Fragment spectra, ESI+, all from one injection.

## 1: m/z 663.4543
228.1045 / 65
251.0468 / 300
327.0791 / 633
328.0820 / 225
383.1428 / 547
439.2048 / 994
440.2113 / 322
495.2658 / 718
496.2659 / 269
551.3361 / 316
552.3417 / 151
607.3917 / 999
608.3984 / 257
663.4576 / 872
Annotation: C42H63O4P, [M+H]+: Tris(2,4-di-tert-butylphenyl)phosphate or an isomer (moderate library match). CC(C)(C)c1ccc(OP(=O)(Oc2ccc(C(C)(C)C)cc2C(C)(C)C)Oc2ccc(C(C)(C)C)cc2C(C)(C)C)c(C(C)(C)C)c1. Compound class: Organic acids and derivatives / Organic phosphoric acids and derivatives. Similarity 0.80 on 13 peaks. RT = 9.9 min.
Annotated peaks: 383.1428 = C22H24O4P+ | 439.2048 = C26H32O4P+ | 440.2113 = C26H33O4P+• | 495.2658 = C30H40O4P+ | 607.3917 = C38H56O4P+ | 608.3984 = C38H57O4P+• | 663.4576 = C42H64O4P+ precursor

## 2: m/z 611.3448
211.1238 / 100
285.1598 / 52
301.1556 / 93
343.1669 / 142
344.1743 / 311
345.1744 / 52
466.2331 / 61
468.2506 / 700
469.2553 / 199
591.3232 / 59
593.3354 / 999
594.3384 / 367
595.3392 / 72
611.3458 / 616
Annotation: C33H47N4O7+; most likely C33H46N4O7 as [M+H]+. No structure assigned. Class: Tetrapyrroles and derivatives. Estimated probability 0.97. RT = 2.8 min.
Annotated peaks: 211.1238 = C14H15N2+ | 285.1598 = C17H21N2O2+ | 301.1556 = C17H21N2O3+ | 344.1743 = C22H22N3O+ | 345.1744 = C14H25N4O6+ | 466.2331 = C26H32N3O5+ | 593.3354 = C33H45N4O6+ | 611.3458 = C33H47N4O7+ precursor

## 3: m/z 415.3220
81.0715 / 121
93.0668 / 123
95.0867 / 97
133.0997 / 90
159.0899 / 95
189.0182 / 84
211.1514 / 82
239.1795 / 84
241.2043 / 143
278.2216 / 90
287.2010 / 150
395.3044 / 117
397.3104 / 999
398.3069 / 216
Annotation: Composition C27H43O3+; not identified further. Estimated probability 0.98. RT = 4.3 min.
Annotated peaks: 239.1795 = C18H23+ | 287.2010 = C19H27O2+ | 397.3104 = C27H41O2+

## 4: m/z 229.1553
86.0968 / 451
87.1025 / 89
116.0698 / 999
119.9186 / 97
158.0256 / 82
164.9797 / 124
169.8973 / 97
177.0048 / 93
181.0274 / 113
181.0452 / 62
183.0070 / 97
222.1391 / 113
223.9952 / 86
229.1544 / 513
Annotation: C11H21N2O3+; most likely C11H20N2O3 as [M+H]+. No structure assigned. Class: Carboxylic acids and derivatives. Estimated probability 0.94. RT = 1.0 min.
Annotated peaks: 86.0968 = C5H12N+ | 116.0698 = C5H10NO2+ | 229.1544 = C11H21N2O3+ precursor
Ranked candidates for C11H20N2O3 [M+H]+: H-Ile-Pro-OH, CCC(C)C(N)C(=O)N1CCCC1C(=O)O (18%) | Leucylproline, CC(C)CC(N)C(=O)N1CCCC1C(=O)O (8%) | not listed (74%)

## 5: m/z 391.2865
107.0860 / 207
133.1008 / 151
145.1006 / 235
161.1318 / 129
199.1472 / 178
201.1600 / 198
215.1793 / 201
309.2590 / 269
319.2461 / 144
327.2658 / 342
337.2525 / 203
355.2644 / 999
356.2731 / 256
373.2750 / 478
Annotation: Level 3: C24H38O4 | [M+H]+ | 12-Ketolithocholic acid or isomer | CC(CCC(=O)O)C1CCC2C3CCC4CC(O)CCC4(C)C3CC(=O)C12C. Belongs to Lipids and lipid-like molecules > Steroids and steroid derivatives. RT = 3.7 min.
Annotated peaks: 107.0860 = C8H11+ | 133.1008 = C10H13+ | 145.1006 = C11H13+ | 161.1318 = C12H17+ | 199.1472 = C15H19+ | 215.1793 = C16H23+ | 309.2590 = C23H33+ | 327.2658 = C23H35O+ | 337.2525 = C24H33O+ | 355.2644 = C24H35O2+ | 373.2750 = C24H37O3+

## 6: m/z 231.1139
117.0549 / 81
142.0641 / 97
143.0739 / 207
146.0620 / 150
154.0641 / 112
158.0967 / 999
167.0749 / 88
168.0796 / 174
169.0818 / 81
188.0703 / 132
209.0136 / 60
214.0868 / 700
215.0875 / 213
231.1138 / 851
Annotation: Tentative: Tetrahydroharman-3-carboxylic acid (C13H14N2O2, [M+H]+), CC1NC(C(=O)O)Cc2c1[nH]c1ccccc21, or a close isomer. Belongs to Harmala alkaloids. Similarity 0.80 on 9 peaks. RT = 1.7 min.
Annotated peaks: 143.0739 = C10H9N+• | 154.0641 = C11H8N+ | 158.0967 = C11H12N+ | 168.0796 = C12H10N+ | 188.0703 = C11H10NO2+ | 214.0868 = C13H12NO2+ | 231.1138 = C13H15N2O2+ precursor

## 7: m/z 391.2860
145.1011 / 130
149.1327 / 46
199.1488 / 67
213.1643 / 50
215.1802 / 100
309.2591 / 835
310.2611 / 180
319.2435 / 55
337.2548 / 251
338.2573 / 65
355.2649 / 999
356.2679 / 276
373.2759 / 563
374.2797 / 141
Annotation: [M+H]+, C24H38O4, CC(CCC(=O)O)C1CCC2C3CCC4CC(O)CCC4(C)C3CC(=O)C12C, 12-Ketolithocholic acid [level 2]. Compound class: Lipids and lipid-like molecules > Steroids and steroid derivatives. RT = 3.9 min.
Annotated peaks: 145.1011 = C11H13+ | 149.1327 = C11H17+ | 199.1488 = C15H19+ | 213.1643 = C16H21+ | 215.1802 = C16H23+ | 309.2591 = C23H33+ | 319.2435 = C24H31+ | 355.2649 = C24H35O2+ | 373.2759 = C24H37O3+

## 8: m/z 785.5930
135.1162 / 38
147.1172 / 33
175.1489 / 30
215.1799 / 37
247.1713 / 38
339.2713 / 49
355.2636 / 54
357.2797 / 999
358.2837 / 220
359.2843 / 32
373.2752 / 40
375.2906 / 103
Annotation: Composition C48H81O8+; not identified further. Class: Steroids and steroid derivatives. Estimated probability 1.00. RT = 4.2 min.
Annotated peaks: 355.2636 = C24H35O2+ | 357.2797 = C24H37O2+ | 373.2752 = C24H37O3+ | 375.2906 = C24H39O3+
Ranked candidates for C24H40O4 [2M+H]+: Deoxycholic acid, CC(CCC(=O)O)C1CCC2C3CCC4CC(O)CCC4(C)C3CC(O)C12C (30%) | ChenoDeoxyCholic acid, CC(CCC(=O)O)C1CCC2C3C(O)CC4CC(O)CCC4(C)C3CCC12C (13%) | Hyodeoxycholic acid, CC(CCC(=O)O)C1CCC2C3CC(O)C4CC(O)CCC4(C)C3CCC12C (5%) | CC(CCC(=O)O)C1CCC2C3CCC4CC(O)CCC4(C)C3C(O)CC12C (4%) | 1beta,3alpha-Dihydroxy-5beta-cholan-24-oic Acid, CC(CCC(=O)O)C1CCC2C3CCC4CC(O)CC(O)C4(C)C3CCC12C (3%) | not listed (45%)

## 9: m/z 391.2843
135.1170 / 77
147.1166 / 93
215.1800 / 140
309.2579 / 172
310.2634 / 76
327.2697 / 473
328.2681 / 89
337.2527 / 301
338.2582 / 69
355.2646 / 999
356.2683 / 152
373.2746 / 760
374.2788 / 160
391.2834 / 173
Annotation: C24H38O4, [M+H]+: 12-Ketolithocholic acid or an isomer (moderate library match). C1(=O)CC2C(CCC3CC(O)CCC32C)C2CCC(C(C)CCC(=O)O)C12C. (Lipids and lipid-like molecules > Steroids and steroid derivatives). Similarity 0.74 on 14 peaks. RT = 3.7 min.
Annotated peaks: 215.1800 = C16H23+ | 309.2579 = C23H33+ | 327.2697 = C23H35O+ | 337.2527 = C24H33O+ | 355.2646 = C24H35O2+ | 373.2746 = C24H37O3+ | 391.2834 = C24H39O4+ precursor

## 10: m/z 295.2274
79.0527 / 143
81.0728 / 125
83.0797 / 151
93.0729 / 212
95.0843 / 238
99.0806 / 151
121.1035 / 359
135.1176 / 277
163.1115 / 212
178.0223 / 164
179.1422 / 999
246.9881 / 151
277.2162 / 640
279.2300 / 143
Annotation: Composition C18H31O3+; not identified further. Estimated probability 1.00. RT = 4.9 min.
Annotated peaks: 99.0806 = C6H11O+ | 135.1176 = C10H15+ | 163.1115 = C11H15O+ | 179.1422 = C12H19O+ | 277.2162 = C18H29O2+

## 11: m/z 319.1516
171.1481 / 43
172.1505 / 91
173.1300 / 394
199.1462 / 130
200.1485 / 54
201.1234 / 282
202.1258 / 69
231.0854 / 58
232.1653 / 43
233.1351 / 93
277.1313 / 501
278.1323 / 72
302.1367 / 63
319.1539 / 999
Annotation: Unknown. RT = 1.9 min

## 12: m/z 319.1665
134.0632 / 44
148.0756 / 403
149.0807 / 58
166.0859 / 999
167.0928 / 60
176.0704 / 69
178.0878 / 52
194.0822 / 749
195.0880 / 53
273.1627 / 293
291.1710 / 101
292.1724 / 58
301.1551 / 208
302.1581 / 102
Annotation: C17H23N2O4+; most likely C17H22N2O4 as [M+H]+. No structure assigned. Estimated probability 0.94. RT = 2.8 min.
Annotated peaks: 148.0756 = C9H10NO+ | 166.0859 = C9H12NO2+ | 176.0704 = C10H10NO2+ | 194.0822 = C10H12NO3+ | 291.1710 = C16H23N2O3+ | 301.1551 = C17H21N2O3+

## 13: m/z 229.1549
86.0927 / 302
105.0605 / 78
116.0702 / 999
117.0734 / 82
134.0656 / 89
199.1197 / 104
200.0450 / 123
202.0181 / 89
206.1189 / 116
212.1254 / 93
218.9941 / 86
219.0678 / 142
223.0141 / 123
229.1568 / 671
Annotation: Unassigned. RT = 1.1 min

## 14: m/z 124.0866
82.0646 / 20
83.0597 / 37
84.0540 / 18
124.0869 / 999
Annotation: Composition C6H10N3+; not identified further. Estimated probability 1.00. RT = 8.7 min.
Annotated peaks: 82.0646 = C5H8N+ | 83.0597 = C4H7N2+ | 124.0869 = C6H10N3+ precursor

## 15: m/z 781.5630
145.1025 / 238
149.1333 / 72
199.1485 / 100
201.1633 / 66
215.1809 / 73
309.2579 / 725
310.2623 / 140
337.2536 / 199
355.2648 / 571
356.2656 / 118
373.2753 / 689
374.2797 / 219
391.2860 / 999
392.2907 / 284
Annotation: Composition C48H77O8+; not identified further. Class: Steroids and steroid derivatives. Estimated probability 1.00. RT = 3.9 min.
Annotated peaks: 149.1333 = C11H17+ | 199.1485 = C15H19+ | 201.1633 = C15H21+ | 309.2579 = C23H33+ | 337.2536 = C24H33O+ | 355.2648 = C24H35O2+ | 373.2753 = C24H37O3+ | 391.2860 = C24H39O4+

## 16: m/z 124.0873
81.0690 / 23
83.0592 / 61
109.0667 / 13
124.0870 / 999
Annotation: Composition C6H10N3+; not identified further. Estimated probability 1.00. RT = 9.0 min.
Annotated peaks: 83.0592 = C4H7N2+ | 124.0870 = C6H10N3+ precursor

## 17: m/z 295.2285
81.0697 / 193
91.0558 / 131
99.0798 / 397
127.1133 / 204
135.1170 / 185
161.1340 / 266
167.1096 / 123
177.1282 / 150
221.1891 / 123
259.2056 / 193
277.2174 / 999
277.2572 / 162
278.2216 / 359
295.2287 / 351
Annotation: Composition C18H31O3+; not identified further. Class: Fatty Acyls. Estimated probability 0.98. RT = 5.0 min.
Annotated peaks: 81.0697 = C6H9+ | 99.0798 = C6H11O+ | 135.1170 = C10H15+ | 177.1282 = C12H17O+ | 221.1891 = C15H25O+ | 259.2056 = C18H27O+ | 277.2174 = C18H29O2+ | 295.2287 = C18H31O3+ precursor

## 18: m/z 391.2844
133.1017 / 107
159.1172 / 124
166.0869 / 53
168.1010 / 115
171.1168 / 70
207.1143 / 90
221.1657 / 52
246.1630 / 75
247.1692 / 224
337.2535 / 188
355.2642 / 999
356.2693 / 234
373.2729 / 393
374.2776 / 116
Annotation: Composition C24H39O4+; not identified further. Class: Steroids and steroid derivatives. Estimated probability 1.00. RT = 3.2 min.
Annotated peaks: 133.1017 = C10H13+ | 159.1172 = C12H15+ | 171.1168 = C13H15+ | 247.1692 = C16H23O2+ | 337.2535 = C24H33O+ | 355.2642 = C24H35O2+ | 373.2729 = C24H37O3+

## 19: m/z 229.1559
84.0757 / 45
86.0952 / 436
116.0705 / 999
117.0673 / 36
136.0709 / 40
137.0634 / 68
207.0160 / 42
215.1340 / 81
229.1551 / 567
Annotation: C11H21N2O3+; most likely C11H20N2O3 as [M+H]+. No structure assigned. Class: Carboxylic acids and derivatives. Estimated probability 0.98. RT = 0.9 min.
Annotated peaks: 86.0952 = C5H12N+ | 116.0705 = C5H10NO2+ | 229.1551 = C11H21N2O3+ precursor
Ranked candidates for C11H20N2O3 [M+H]+: Leucylproline, CC(C)CC(N)C(=O)N1CCCC1C(=O)O (13%) | H-Ile-Pro-OH, CCC(C)C(N)C(=O)N1CCCC1C(=O)O (11%) | not listed (76%)

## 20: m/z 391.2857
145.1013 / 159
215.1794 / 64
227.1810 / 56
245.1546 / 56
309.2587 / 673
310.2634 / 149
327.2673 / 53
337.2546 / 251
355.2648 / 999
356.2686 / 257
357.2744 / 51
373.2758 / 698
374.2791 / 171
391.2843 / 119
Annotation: [M+H]+, C24H38O4, CC(CCC(=O)O)C1CCC2C3CCC4CC(O)CCC4(C)C3CC(=O)C12C, 12-Ketolithocholic acid [level 2]. (Lipids and lipid-like molecules / Steroids and steroid derivatives). RT = 3.9 min.
Annotated peaks: 145.1013 = C11H13+ | 215.1794 = C16H23+ | 245.1546 = C16H21O2+ | 309.2587 = C23H33+ | 327.2673 = C23H35O+ | 337.2546 = C24H33O+ | 355.2648 = C24H35O2+ | 373.2758 = C24H37O3+ | 391.2843 = C24H39O4+ precursor

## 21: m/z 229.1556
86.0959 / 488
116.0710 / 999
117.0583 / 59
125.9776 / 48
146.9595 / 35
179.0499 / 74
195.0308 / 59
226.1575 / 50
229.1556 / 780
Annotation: C11H21N2O3+; most likely C11H20N2O3 as [M+H]+. No structure assigned. Class: Carboxylic acids and derivatives. Estimated probability 0.96. RT = 0.9 min.
Annotated peaks: 86.0959 = C5H12N+ | 116.0710 = C5H10NO2+ | 229.1556 = C11H21N2O3+ precursor
Ranked candidates for C11H20N2O3 [M+H]+: Leucylproline, CC(C)CC(N)C(=O)N1CCCC1C(=O)O (35%) | H-Ile-Pro-OH, CCC(C)C(N)C(=O)N1CCCC1C(=O)O (15%) | not listed (50%)

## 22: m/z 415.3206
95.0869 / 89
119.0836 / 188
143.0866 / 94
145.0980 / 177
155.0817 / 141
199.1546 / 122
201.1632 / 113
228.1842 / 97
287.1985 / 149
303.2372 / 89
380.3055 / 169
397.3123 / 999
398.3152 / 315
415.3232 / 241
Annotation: Composition C27H43O3+; not identified further. Class: Steroids and steroid derivatives. Estimated probability 1.00. RT = 4.3 min.
Annotated peaks: 201.1632 = C15H21+ | 287.1985 = C19H27O2+ | 380.3055 = C27H40O+• | 397.3123 = C27H41O2+ | 415.3232 = C27H43O3+ precursor

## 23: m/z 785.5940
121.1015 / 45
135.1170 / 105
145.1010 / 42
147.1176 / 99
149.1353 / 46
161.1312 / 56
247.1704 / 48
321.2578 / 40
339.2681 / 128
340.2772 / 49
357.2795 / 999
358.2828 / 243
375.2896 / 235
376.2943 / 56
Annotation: Composition C48H81O8+; not identified further. Class: Steroids and steroid derivatives. Estimated probability 0.99. RT = 3.8 min.
Annotated peaks: 121.1015 = C9H13+ | 135.1170 = C10H15+ | 145.1010 = C11H13+ | 147.1176 = C11H15+ | 161.1312 = C12H17+ | 247.1704 = C16H23O2+ | 321.2578 = C24H33+ | 339.2681 = C24H35O+ | 357.2795 = C24H37O2+ | 375.2896 = C24H39O3+
Ranked candidates for C24H40O4 [2M+H]+: Deoxycholic acid, CC(CCC(=O)O)C1CCC2C3CCC4CC(O)CCC4(C)C3CC(O)C12C (30%) | not listed (70%)

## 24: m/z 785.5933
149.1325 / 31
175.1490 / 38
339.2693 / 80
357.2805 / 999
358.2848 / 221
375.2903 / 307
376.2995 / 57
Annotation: Composition C48H81O8+; not identified further. Class: Steroids and steroid derivatives. Estimated probability 1.00. RT = 3.8 min.
Annotated peaks: 339.2693 = C24H35O+ | 357.2805 = C24H37O2+ | 375.2903 = C24H39O3+

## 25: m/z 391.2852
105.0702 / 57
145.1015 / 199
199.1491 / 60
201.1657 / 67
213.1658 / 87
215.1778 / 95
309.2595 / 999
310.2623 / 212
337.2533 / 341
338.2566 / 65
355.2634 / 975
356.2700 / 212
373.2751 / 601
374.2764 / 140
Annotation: Neutral formula C24H38O4 ([M+H]+); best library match 12-Ketolithocholic acid, SMILES CC(CCC(=O)O)C1CCC2C3CCC4CC(O)CCC4(C)C3CC(=O)C12C. Compound class: Lipids and lipid-like molecules / Steroids and steroid derivatives. RT = 3.9 min.
Annotated peaks: 145.1015 = C11H13+ | 199.1491 = C15H19+ | 215.1778 = C16H23+ | 309.2595 = C23H33+ | 337.2533 = C24H33O+ | 355.2634 = C24H35O2+ | 356.2700 = C24H36O2+• | 373.2751 = C24H37O3+

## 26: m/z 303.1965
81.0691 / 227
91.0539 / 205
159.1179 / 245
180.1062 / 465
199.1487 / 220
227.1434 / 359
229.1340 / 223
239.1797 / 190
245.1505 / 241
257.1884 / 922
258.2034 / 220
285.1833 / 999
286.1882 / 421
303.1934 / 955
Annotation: Composition C19H27O3+; not identified further. Estimated probability 0.94. RT = 3.0 min.
Annotated peaks: 81.0691 = C6H9+ | 91.0539 = C7H7+ | 199.1487 = C15H19+ | 227.1434 = C16H19O+ | 239.1797 = C18H23+ | 257.1884 = C18H25O+ | 285.1833 = C19H25O2+ | 303.1934 = C19H27O3+ precursor

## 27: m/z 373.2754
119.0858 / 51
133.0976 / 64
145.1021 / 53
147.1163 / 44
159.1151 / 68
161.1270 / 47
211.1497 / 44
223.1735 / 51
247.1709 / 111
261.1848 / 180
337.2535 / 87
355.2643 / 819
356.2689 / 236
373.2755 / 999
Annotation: Composition C24H37O3+; not identified further. Class: Steroids and steroid derivatives. Estimated probability 1.00. RT = 3.1 min.
Annotated peaks: 119.0858 = C9H11+ | 145.1021 = C11H13+ | 147.1163 = C11H15+ | 261.1848 = C17H25O2+ | 337.2535 = C24H33O+ | 355.2643 = C24H35O2+ | 373.2755 = C24H37O3+ precursor

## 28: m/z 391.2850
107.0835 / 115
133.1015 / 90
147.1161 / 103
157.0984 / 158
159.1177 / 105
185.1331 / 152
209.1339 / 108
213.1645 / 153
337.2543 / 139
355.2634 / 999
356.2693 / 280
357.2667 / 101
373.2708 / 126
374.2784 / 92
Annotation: Composition C24H39O4+; not identified further. Class: Steroids and steroid derivatives. Estimated probability 1.00. RT = 3.1 min.
Annotated peaks: 133.1015 = C10H13+ | 147.1161 = C11H15+ | 159.1177 = C12H15+ | 185.1331 = C14H17+ | 213.1645 = C16H21+ | 337.2543 = C24H33O+ | 355.2634 = C24H35O2+ | 373.2708 = C24H37O3+

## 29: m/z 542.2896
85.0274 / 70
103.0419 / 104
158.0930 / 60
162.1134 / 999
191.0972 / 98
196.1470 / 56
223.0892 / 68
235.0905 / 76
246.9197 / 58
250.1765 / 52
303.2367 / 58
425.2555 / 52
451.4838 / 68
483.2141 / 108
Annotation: No confident match or formula. RT = 3.4 min

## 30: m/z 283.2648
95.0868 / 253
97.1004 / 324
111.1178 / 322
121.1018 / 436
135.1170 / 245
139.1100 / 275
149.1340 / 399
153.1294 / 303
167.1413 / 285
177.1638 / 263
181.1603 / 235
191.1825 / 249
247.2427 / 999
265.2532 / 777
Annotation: Composition C18H35O2+; not identified further. Estimated probability 1.00. RT = 5.4 min.
Annotated peaks: 97.1004 = C7H13+ | 111.1178 = C8H15+ | 121.1018 = C9H13+ | 135.1170 = C10H15+ | 247.2427 = C18H31+ | 265.2532 = C18H33O+

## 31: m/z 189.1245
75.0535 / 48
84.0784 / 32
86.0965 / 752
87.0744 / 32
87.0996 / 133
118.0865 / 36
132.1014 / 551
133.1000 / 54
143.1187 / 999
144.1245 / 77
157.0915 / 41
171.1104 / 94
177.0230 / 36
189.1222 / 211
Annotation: C8H17N2O3+; most likely C8H16N2O3 as [M+H]+. No structure assigned. Class: Carboxylic acids and derivatives. Estimated probability 0.98. RT = 0.5 min.
Annotated peaks: 86.0965 = C5H12N+ | 132.1014 = C6H14NO2+ | 143.1187 = C7H15N2O+ | 189.1222 = C8H17N2O3+ precursor
Ranked candidates for C8H16N2O3 [M+H]+: Gly-Ile, CCC(C)C(NC(=O)CN)C(=O)O (17%) | not listed (83%)

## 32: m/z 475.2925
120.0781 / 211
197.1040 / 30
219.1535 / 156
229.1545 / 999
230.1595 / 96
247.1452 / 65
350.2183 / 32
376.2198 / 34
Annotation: C25H39N4O5+; most likely C25H38N4O5 as [M+H]+. No structure assigned. Estimated probability 0.94. RT = 2.7 min.
Annotated peaks: 229.1545 = C11H21N2O3+ | 247.1452 = C14H19N2O2+
Ranked candidates for C25H38N4O5 [M+H]+: CCC(C)C(NC(=O)C1CCCN1C(=O)C(Cc1ccccc1)NC(=O)C(N)C(C)C)C(=O)O (in silico) (12%) | CC(C)CC(NC(=O)C1CCCN1C(=O)C(Cc1ccccc1)NC(=O)C(N)C(C)C)C(=O)O (in silico) (5%) | not listed (83%)

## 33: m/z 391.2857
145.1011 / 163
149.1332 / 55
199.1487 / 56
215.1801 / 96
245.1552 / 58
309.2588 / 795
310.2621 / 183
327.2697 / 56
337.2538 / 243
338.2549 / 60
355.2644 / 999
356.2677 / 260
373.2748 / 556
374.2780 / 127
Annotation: Putatively 12-Ketolithocholic acid (C24H38O4, [M+H]+): CC(CCC(=O)O)C1CCC2C3CCC4CC(O)CCC4(C)C3CC(=O)C12C. Class: Lipids and lipid-like molecules / Steroids and steroid derivatives. RT = 3.9 min.
Annotated peaks: 145.1011 = C11H13+ | 149.1332 = C11H17+ | 199.1487 = C15H19+ | 215.1801 = C16H23+ | 309.2588 = C23H33+ | 327.2697 = C23H35O+ | 337.2538 = C24H33O+ | 355.2644 = C24H35O2+ | 373.2748 = C24H37O3+

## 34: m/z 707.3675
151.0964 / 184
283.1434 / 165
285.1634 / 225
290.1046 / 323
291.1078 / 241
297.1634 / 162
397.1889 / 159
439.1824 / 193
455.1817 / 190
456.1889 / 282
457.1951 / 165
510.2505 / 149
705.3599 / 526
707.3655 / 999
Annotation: No annotation. RT = 3.2 min

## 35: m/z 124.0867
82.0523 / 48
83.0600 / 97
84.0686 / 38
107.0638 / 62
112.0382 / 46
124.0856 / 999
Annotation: Composition C6H10N3+; not identified further. Estimated probability 1.00. RT = 9.9 min.
Annotated peaks: 83.0600 = C4H7N2+ | 124.0856 = C6H10N3+ precursor

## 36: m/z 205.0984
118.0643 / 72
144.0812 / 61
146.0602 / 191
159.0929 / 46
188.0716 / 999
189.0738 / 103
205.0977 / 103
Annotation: Putatively Tryptophan (C11H12N2O2, [M+H]+): NC(Cc1c[nH]c2ccccc12)C(=O)O The spectrum does not separate it from O=C(O)CNCc1c[nH]c2ccccc12. Class: Indoles and derivatives. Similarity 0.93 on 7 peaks. RT = 0.9 min.
Annotated peaks: 118.0643 = C8H8N+ | 144.0812 = C10H10N+ | 146.0602 = C9H8NO+ | 188.0716 = C11H10NO2+ | 205.0977 = C11H13N2O2+ precursor
